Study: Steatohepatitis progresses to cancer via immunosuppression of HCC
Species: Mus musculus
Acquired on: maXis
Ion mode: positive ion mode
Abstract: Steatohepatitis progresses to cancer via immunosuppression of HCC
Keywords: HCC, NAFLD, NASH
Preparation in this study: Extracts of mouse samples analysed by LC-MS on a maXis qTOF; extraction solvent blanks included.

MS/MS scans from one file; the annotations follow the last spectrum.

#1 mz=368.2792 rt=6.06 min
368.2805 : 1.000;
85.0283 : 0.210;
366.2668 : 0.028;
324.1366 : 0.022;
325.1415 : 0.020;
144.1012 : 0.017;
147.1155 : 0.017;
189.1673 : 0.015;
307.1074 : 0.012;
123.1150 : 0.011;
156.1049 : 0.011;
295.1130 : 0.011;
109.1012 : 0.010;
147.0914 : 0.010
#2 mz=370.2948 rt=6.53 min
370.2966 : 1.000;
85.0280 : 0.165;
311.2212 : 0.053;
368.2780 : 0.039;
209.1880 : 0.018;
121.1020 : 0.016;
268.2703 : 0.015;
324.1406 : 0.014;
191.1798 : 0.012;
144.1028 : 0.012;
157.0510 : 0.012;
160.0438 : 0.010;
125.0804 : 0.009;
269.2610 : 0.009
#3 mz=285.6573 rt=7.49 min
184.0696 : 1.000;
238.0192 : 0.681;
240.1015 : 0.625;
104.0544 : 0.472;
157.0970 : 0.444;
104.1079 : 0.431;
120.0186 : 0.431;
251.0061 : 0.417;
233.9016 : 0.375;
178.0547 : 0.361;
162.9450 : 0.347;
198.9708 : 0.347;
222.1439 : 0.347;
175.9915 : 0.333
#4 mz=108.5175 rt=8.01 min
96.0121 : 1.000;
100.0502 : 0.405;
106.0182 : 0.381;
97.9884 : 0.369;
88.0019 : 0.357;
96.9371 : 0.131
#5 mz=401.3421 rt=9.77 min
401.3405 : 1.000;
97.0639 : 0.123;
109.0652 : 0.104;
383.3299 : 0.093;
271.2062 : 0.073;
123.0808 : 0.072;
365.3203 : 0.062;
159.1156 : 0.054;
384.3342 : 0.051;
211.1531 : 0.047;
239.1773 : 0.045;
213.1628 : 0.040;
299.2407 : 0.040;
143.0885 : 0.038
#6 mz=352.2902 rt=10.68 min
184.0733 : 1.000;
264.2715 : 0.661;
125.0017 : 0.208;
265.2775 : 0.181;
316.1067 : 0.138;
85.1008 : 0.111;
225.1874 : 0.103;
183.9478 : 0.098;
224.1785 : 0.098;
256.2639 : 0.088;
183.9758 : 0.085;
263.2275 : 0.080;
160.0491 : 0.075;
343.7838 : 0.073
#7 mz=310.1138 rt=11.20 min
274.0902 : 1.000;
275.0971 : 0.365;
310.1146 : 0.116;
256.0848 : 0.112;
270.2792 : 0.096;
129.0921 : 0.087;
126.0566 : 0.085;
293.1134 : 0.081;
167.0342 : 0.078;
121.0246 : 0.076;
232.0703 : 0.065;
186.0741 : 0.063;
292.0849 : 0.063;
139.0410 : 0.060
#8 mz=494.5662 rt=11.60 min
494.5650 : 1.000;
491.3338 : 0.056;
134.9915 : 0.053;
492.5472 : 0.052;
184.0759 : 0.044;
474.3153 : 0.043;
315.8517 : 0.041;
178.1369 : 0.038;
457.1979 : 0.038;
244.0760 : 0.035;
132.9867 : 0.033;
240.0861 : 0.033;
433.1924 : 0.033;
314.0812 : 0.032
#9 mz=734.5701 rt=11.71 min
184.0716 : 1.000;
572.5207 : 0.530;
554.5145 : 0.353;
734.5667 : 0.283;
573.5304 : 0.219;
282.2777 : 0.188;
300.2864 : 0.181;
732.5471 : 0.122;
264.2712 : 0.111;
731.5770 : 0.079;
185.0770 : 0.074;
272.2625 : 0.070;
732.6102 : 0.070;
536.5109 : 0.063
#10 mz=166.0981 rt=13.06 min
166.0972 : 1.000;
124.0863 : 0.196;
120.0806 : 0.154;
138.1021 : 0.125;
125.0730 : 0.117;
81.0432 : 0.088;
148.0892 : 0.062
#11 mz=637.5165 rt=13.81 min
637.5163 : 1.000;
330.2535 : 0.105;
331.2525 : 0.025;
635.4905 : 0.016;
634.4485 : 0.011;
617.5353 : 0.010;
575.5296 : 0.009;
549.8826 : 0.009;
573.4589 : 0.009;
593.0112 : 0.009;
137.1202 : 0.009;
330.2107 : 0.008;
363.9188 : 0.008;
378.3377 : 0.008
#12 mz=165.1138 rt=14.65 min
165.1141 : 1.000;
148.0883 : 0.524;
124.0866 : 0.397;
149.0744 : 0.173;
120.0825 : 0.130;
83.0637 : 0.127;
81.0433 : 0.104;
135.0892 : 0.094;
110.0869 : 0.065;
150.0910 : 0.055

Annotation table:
1 (368.2792): Lipid: CAR 14:2 (C21H37NO4, [M+H]+).
Fragment ions: 85.0283 C4H5O2+ | 109.1012 C8H13+ | 123.1150 C9H15+ | 144.1012 C7H14NO2+ | 147.1155 C11H15+ | 368.2805 C21H38NO4+ (precursor)
2 (370.2948): Fragments are those of a acylcarnitine. Mass fits CAR 14:1, C21H39NO4, as [M+H]+. Double-bond position and branching are not determined.
Fragment ions: 85.0280 C4H5O2+ | 121.1020 C9H13+ | 144.1028 C7H14NO2+ | 157.0510 C7H9O4+ | 191.1798 C14H23+ | 209.1880 C14H25O+ | 311.2212 C18H31O4+ loss of C3H9N | 370.2966 C21H40NO4+ (precursor)
3 (285.6573): Unknown.
4 (108.5175): No annotation.
5 (401.3421): Ion formula C27H45O2+; adduct and structure open. Class: Steroids and steroid derivatives.
Fragment ions: 97.0639 C6H9O+ | 109.0652 C7H9O+ | 123.0808 C8H11O+ | 159.1156 C12H15+ | 213.1628 C16H21+ | 271.2062 C19H27O+ | 365.3203 C27H41+ loss of 2 H2O | 383.3299 C27H43O+ loss of H2O | 401.3405 C27H45O2+ (precursor)
6 (352.2902): No confident match or formula.
7 (310.1138): Likely formula C11H19NO9 ([M+H]+, ion C11H20NO9+).
Fragment ions: 129.0921 C7H13O2+ | 167.0342 C8H7O4+ | 186.0741 C8H12NO4+ | 274.0902 C11H16NO7+ loss of 2 H2O | 310.1146 C11H20NO9+ (precursor)
Chance of each structure for C11H19NO9 [M+H]+: Aceneuramic acid, CC(=O)NC(C(O)CC(=O)C(=O)O)C(O)C(O)C(O)CO: 0.26 | CC(=O)NC(C(O)C(O)CO)C1OC(O)(C(=O)O)CC1O: 0.12 | N-acetylneuraminate, CC(=O)NC1C(O)CC(O)(C(=O)O)OC1C(O)C(O)CO: 0.10 | something else: 0.52
8 (494.5662): No confident match or formula.
9 (734.5701): [M+H]+ of PC 32:0, C40H80NO8P (rule-based lipid annotation).
Fragment ions: 184.0716 C5H15NO4P+ | 264.2712 C18H34N+ | 282.2777 C18H36NO+ | 300.2864 C18H38NO2+ | 554.5145 C34H68NO4+ | 734.5667 C40H81NO8P+ (precursor)
10 (166.0981): Ion formula C8H12N3O+; adduct and structure open. Class: Organonitrogen compounds.
Fragment ions: 81.0432 C4H5N2+ loss of C4H7NO | 124.0863 C6H10N3+ loss of C2H2O | 138.1021 C7H12N3+ loss of CO | 166.0972 C8H12N3O+ (precursor)
11 (637.5165): No confident match or formula.
12 (165.1138): Ion formula C8H13N4+; adduct and structure open.
Fragment ions: 81.0433 C4H5N2+ loss of C4H8N2 | 124.0866 C6H10N3+ loss of C2H3N | 148.0883 C8H10N3+ loss of NH3 | 165.1141 C8H13N4+ (precursor)
